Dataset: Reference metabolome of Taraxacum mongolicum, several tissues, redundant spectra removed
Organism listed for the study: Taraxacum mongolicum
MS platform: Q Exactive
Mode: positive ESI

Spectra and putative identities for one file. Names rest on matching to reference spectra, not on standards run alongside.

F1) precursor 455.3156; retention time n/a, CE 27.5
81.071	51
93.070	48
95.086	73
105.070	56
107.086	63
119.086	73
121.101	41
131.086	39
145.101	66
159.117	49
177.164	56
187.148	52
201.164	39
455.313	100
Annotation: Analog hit: enoxolone | CC1(C(=O)O)CCC2(C)CCC3(C)C(=CC(=O)C4C5(C)CCC(O)C(C)(C)C5CCC43C)C2C1 | [M+H-H2O]+ | delta +1.9793 | +O -CH2. (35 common, 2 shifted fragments) That gives C29H43O4+. The scaffold is a hypothesis.
Assigned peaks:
  81.071 C6H9+
  93.070 C7H9+
  95.086 C7H11+
  105.070 C8H9+
  107.086 C8H11+
  119.086 C9H11+
  121.101 C9H13+
  131.086 C10H11+
  145.101 C11H13+
  159.117 C12H15+
  187.148 C14H19+
  201.164 C15H21+
  455.313 C29H43O4+ (precursor)

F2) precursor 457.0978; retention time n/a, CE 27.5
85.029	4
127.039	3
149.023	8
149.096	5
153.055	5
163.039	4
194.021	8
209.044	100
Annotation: The ion is C19H21O13+. Confidence 1.00.
Assigned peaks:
  149.023 C8H5O3+
  149.096 C10H13O+
  153.055 C8H9O3+
  209.044 C10H9O5+

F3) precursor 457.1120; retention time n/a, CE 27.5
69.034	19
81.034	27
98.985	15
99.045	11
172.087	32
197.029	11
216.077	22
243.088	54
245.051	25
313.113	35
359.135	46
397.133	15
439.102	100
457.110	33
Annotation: Level 3: C17H21N4O9P | [M+H]+ | flavin mononucleotide or isomer | Cc1cc2nc3c(=O)[nH]c(=O)nc-3n(CC(O)C(O)C(O)COP(=O)(O)O)c2cc1C.
Assigned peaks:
  69.034 C4H5O+
  81.034 C5H5O+
  98.985 H4O4P+
  99.045 C5H7O2+
  172.087 C10H10N3+
  216.077 C11H10N3O2+
  359.135 C17H19N4O5+
  439.102 C17H20N4O8P+
  457.110 C17H22N4O9P+ (precursor)

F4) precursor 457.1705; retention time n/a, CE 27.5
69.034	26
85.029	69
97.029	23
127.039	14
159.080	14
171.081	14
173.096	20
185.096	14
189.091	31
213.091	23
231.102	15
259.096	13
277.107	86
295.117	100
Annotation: C21H29O11+; most likely C21H28O11 as [M+H]+. No structure assigned. Confidence 0.91.
Assigned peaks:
  69.034 C4H5O+
  85.029 C4H5O2+
  97.029 C5H5O2+
  127.039 C6H7O3+
  159.080 C11H11O+
  171.081 C12H11O+
  173.096 C12H13O+
  185.096 C13H13O+
  189.091 C12H13O2+
  213.091 C14H13O2+
  231.102 C14H15O3+
  259.096 C15H15O4+
  277.107 C15H17O5+
  295.117 C15H19O6+

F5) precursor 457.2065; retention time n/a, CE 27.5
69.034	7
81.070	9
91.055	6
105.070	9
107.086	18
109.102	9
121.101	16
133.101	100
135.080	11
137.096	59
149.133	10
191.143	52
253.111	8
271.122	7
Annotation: C22H33O10+; most likely C22H32O10 as [M+H]+. No structure assigned. Confidence 0.97.
Candidates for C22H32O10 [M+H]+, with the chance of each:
  CC1=CC(=O)CC(C)(C)C1C=CC(C)OC1OC(COC(=O)CC(=O)O)C(O)C(O)C1O (in silico) (21%)
  other (79%)
Assigned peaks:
  69.034 C4H5O+
  81.070 C6H9+
  91.055 C7H7+
  105.070 C8H9+
  107.086 C8H11+
  109.102 C8H13+
  121.101 C9H13+
  133.101 C10H13+
  135.080 C9H11O+
  137.096 C9H13O+
  149.133 C11H17+
  191.143 C13H19O+

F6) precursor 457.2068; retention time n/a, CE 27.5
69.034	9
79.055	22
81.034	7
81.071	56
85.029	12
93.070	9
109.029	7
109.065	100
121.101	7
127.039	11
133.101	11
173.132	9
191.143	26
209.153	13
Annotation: The ion is C22H33O10+. Confidence 0.99.
Assigned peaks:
  69.034 C4H5O+
  79.055 C6H7+
  81.034 C5H5O+
  81.071 C6H9+
  85.029 C4H5O2+
  93.070 C7H9+
  109.029 C6H5O2+
  109.065 C7H9O+
  121.101 C9H13+
  127.039 C6H7O3+
  133.101 C10H13+
  173.132 C13H17+
  191.143 C13H19O+
  209.153 C13H21O2+

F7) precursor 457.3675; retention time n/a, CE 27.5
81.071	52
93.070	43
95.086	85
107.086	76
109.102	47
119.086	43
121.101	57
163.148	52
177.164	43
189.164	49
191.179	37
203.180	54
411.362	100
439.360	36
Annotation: C30H49O3+; most likely C30H48O3 as [M+H]+. No structure assigned. Confidence 0.95.
Candidates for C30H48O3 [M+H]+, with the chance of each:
  Oleanolic acid, CC1(C)CCC2(C(=O)O)CCC3(C)C(=CCC4C5(C)CCC(O)C(C)(C)C5CCC43C)C2C1 (30%)
  Ursolic acid, CC1CCC2(C(=O)O)CCC3(C)C(=CCC4C5(C)CCC(O)C(C)(C)C5CCC43C)C2C1C (15%)
  CC(C)=C1CCC2(C(=O)O)CCC3(C)C(CCC4C5(C)CCC(O)C(C)(C)C5CCC43C)C12 (8%)
  28-oxoallobetulin, CC1(C)CCC23CCC4(C)C(CCC5C6(C)CCC(O)C(C)(C)C6CCC54C)C2C1OC3=O (4%)
  Maprounic acid, CC1(C)CCC2(C(=O)O)CC=C3C(C)(CCC4C3(C)CCC3C(C)(C)C(O)CCC43C)C2C1 (3%)
  other (40%)
Assigned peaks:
  81.071 C6H9+
  93.070 C7H9+
  95.086 C7H11+
  107.086 C8H11+
  109.102 C8H13+
  119.086 C9H11+
  121.101 C9H13+
  163.148 C12H19+
  177.164 C13H21+
  189.164 C14H21+
  191.179 C14H23+
  203.180 C15H23+
  411.362 C29H47O+

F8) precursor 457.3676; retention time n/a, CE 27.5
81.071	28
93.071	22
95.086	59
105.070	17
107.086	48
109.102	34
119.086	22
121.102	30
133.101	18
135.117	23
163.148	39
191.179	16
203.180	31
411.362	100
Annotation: C30H49O3+; most likely C30H48O3 as [M+H]+. No structure assigned. Likely class: Prenol lipids. Confidence 0.96.
Candidates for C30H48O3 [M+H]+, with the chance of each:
  Oleanolic acid, CC1(C)CCC2(C(=O)O)CCC3(C)C(=CCC4C5(C)CCC(O)C(C)(C)C5CCC43C)C2C1 (30%)
  Ursolic acid, CC1CCC2(C(=O)O)CCC3(C)C(=CCC4C5(C)CCC(O)C(C)(C)C5CCC43C)C2C1C (15%)
  CC(C)=C1CCC2(C(=O)O)CCC3(C)C(CCC4C5(C)CCC(O)C(C)(C)C5CCC43C)C12 (8%)
  28-oxoallobetulin, CC1(C)CCC23CCC4(C)C(CCC5C6(C)CCC(O)C(C)(C)C6CCC54C)C2C1OC3=O (4%)
  Maprounic acid, CC1(C)CCC2(C(=O)O)CC=C3C(C)(CCC4C3(C)CCC3C(C)(C)C(O)CCC43C)C2C1 (3%)
  other (40%)
Assigned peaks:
  81.071 C6H9+
  93.071 C7H9+
  95.086 C7H11+
  105.070 C8H9+
  107.086 C8H11+
  109.102 C8H13+
  119.086 C9H11+
  121.102 C9H13+
  133.101 C10H13+
  135.117 C10H15+
  163.148 C12H19+
  191.179 C14H23+
  203.180 C15H23+
  411.362 C29H47O+
